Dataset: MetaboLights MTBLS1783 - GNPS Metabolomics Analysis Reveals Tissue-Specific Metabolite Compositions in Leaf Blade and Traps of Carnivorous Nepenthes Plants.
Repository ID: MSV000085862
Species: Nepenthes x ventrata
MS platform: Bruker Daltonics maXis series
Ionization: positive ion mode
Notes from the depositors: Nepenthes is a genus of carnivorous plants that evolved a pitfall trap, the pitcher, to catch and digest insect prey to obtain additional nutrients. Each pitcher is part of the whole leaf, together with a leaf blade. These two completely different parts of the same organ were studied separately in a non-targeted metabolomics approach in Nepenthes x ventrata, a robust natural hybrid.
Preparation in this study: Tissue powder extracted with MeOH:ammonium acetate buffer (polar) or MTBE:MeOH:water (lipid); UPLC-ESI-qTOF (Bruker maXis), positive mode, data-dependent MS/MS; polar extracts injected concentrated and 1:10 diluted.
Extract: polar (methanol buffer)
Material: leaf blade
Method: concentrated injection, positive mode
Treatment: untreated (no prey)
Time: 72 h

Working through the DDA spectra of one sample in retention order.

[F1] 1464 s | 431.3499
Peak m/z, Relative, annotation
151.075, 1.000, C9H11O2+
177.090, 0.235, C11H13O2+
191.106, 0.214, C12H15O2+
205.121, 0.189, C13H17O2+
431.351, 0.100, C28H47O3+ precursor
152.077, 0.082, 
167.070, 0.082, C9H11O3+
57.070, 0.071, C4H9+
189.090, 0.061, C12H13O2+
413.342, 0.054, C28H45O2+
55.053, 0.052, C4H7+
178.094, 0.046, 
69.070, 0.045, C5H9+
123.080, 0.045, C8H11O+
83.085, 0.041, C6H11+
190.097, 0.034, 
111.117, 0.034, 
123.118, 0.034, 
165.090, 0.030, 
206.125, 0.029, 
77.038, 0.026, 
139.074, 0.024, 
161.094, 0.024, 
131.085, 0.023, 
97.102, 0.023, 
162.064, 0.022, 
192.109, 0.022, 
149.097, 0.022, 
Annotation: Composition C28H47O3+; not identified further. Likely class: Prenol lipids. (p = 1.00)

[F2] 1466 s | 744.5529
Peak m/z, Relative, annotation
603.530, 1.000, C39H71O4+
265.251, 0.493, C18H33O+
97.101, 0.404, C7H13+
604.533, 0.388, 
135.120, 0.369, 
83.086, 0.367, C6H11+
121.100, 0.333, 
744.562, 0.272, 
81.069, 0.267, C6H9+
149.134, 0.206, 
109.101, 0.198, C8H13+
138.135, 0.195, 
204.183, 0.148, 
57.072, 0.145, 
95.086, 0.127, C7H11+
140.172, 0.124, 
309.296, 0.124, 
175.148, 0.116, C13H19+
267.256, 0.111, 
101.131, 0.108, C7H17+
72.080, 0.106, C4H10N+
135.101, 0.103, C6H15O3+
164.157, 0.103, 
123.114, 0.100, 
340.290, 0.100, 
605.550, 0.100, C39H73O4+
141.126, 0.098, C9H17O+
237.092, 0.098, C16H13O2+
Annotation: phosphatidylethanolamine; PE 36:2; C41H78NO8P; [M+H]+. Only the total of carbons and double bonds is known.

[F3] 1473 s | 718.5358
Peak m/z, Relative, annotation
577.518, 1.000, C37H69O4+
95.084, 0.351, 
578.524, 0.258, C33H73NO4P+
265.252, 0.219, C18H33O+
71.084, 0.217, C5H11+
184.073, 0.197, C5H15NO4P+
123.119, 0.189, 
718.532, 0.182, C39H77NO8P+ precursor
109.103, 0.173, 
81.069, 0.171, C6H9+
239.231, 0.157, 
97.100, 0.137, C7H13+
107.084, 0.134, 
308.296, 0.123, C20H38NO+
151.147, 0.120, C11H19+
83.097, 0.088, 
69.071, 0.086, 
314.275, 0.080, 
191.181, 0.076, 
83.085, 0.074, C6H11+
282.279, 0.074, C18H36NO+
311.261, 0.069, 
53.898, 0.068, 
135.116, 0.066, C10H15+
165.160, 0.060, 
164.144, 0.058, 
462.302, 0.057, 
57.068, 0.055, 
Annotation: Composition C39H77NO8P+; not identified further. Likely class: Glycerophospholipids. (p = 1.00)

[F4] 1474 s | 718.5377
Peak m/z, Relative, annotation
577.518, 1.000, C37H69O4+
578.526, 0.492, C33H73NO4P+
718.536, 0.312, C39H77NO8P+ precursor
97.102, 0.242, C7H13+
265.256, 0.179, 
239.240, 0.166, 
184.075, 0.164, C12H10NO+
93.069, 0.158, C7H9+
121.103, 0.143, 
95.085, 0.127, C7H11+
85.102, 0.123, 
309.297, 0.117, 
135.119, 0.105, 
266.255, 0.089, 
151.187, 0.087, 
83.084, 0.086, C6H11+
579.516, 0.086, 
135.142, 0.077, 
169.159, 0.076, C11H21O+
101.098, 0.071, 
108.091, 0.067, 
113.134, 0.067, 
186.079, 0.067, 
69.068, 0.066, 
109.102, 0.066, 
124.121, 0.066, 
203.184, 0.066, 
312.260, 0.066, 
Annotation: Composition C39H77NO8P+; not identified further. Likely class: Glycerophospholipids. (p = 0.99)

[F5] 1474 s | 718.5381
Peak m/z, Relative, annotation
577.522, 1.000, 
578.523, 0.391, 
718.543, 0.282, C39H77NO8P+ precursor
184.071, 0.178, C5H15NO4P+
85.102, 0.146, C6H13+
135.117, 0.138, C10H15+
111.116, 0.126, C8H15+
96.089, 0.109, 
95.087, 0.108, 
265.253, 0.107, C18H33O+
79.055, 0.093, C6H7+
81.072, 0.093, 
97.101, 0.093, C7H13+
121.100, 0.093, C9H13+
83.086, 0.091, C6H11+
577.566, 0.088, 
109.100, 0.076, C8H13+
85.066, 0.075, 
55.058, 0.071, 
172.105, 0.070, 
67.054, 0.065, C5H7+
127.111, 0.062, C8H15O+
71.085, 0.061, C5H11+
125.136, 0.061, 
239.275, 0.053, 
479.378, 0.053, 
280.264, 0.052, C18H34NO+
302.214, 0.051, 
Annotation: Composition C39H77NO8P+; not identified further. (p = 0.99)

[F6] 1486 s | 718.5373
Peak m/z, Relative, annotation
577.520, 1.000, C37H69O4+
578.525, 0.385, 
718.541, 0.292, C39H77NO8P+ precursor
95.086, 0.223, C7H11+
71.085, 0.193, C5H11+
184.072, 0.183, C5H15NO4P+
123.117, 0.164, C9H15+
81.069, 0.155, C6H9+
85.101, 0.153, C6H13+
308.295, 0.146, C20H38NO+
79.055, 0.133, C6H7+
109.104, 0.131, 
69.070, 0.124, C5H9+
83.086, 0.108, C6H11+
135.117, 0.106, C10H15+
579.516, 0.106, 
97.100, 0.087, C7H13+
310.306, 0.081, 
67.069, 0.078, 
62.059, 0.075, C2H8NO+
181.078, 0.072, 
71.050, 0.071, C4H7O+
163.152, 0.063, 
201.079, 0.063, 
240.243, 0.063, 
577.599, 0.062, 
265.251, 0.060, C18H33O+
142.166, 0.059, 
Annotation: Composition C39H77NO8P+; not identified further. (p = 0.99)

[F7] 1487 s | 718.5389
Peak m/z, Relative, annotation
577.522, 1.000, 
578.524, 0.519, C33H73NO4P+
184.073, 0.384, C5H15NO4P+
718.535, 0.309, C39H77NO8P+ precursor
95.084, 0.255, C7H11+
83.085, 0.250, C6H11+
97.101, 0.245, C7H13+
137.132, 0.181, C10H17+
109.102, 0.156, C8H13+
71.086, 0.145, C5H11+
313.273, 0.137, C19H37O3+
308.292, 0.131, C20H38NO+
579.522, 0.114, 
85.101, 0.103, C6H13+
123.117, 0.103, C9H15+
57.071, 0.102, C4H9+
89.057, 0.099, 
247.243, 0.096, 
121.103, 0.088, 
265.250, 0.086, C18H33O+
127.111, 0.079, C8H15O+
393.242, 0.077, 
62.029, 0.076, 
125.132, 0.074, C9H17+
135.117, 0.074, C10H15+
122.078, 0.071, 
165.165, 0.068, 
99.107, 0.066, 
Annotation: Composition C39H77NO8P+; not identified further. Likely class: Glycerophospholipids. (p = 0.98)

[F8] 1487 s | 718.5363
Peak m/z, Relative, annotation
577.521, 1.000, C37H69O4+
578.526, 0.283, 
184.074, 0.268, C5H15NO4P+
109.100, 0.176, C8H13+
718.540, 0.166, C39H77NO8P+ precursor
579.525, 0.164, 
71.085, 0.161, C5H11+
85.101, 0.152, C6H13+
95.084, 0.142, C7H11+
83.083, 0.126, 
239.237, 0.118, C16H31O+
81.075, 0.089, 
121.101, 0.089, C9H13+
135.117, 0.076, C10H15+
151.145, 0.073, 
265.253, 0.072, C18H33O+
57.070, 0.069, C4H9+
308.294, 0.068, C20H38NO+
280.261, 0.066, C18H34NO+
137.132, 0.061, C10H17+
313.268, 0.056, 
122.105, 0.051, 
584.367, 0.049, 
255.082, 0.046, 
267.255, 0.045, 
240.805, 0.044, 
571.434, 0.044, 
138.137, 0.043, 
Annotation: Composition C39H77NO8P+; not identified further. Likely class: Glycerophospholipids. (p = 1.00)
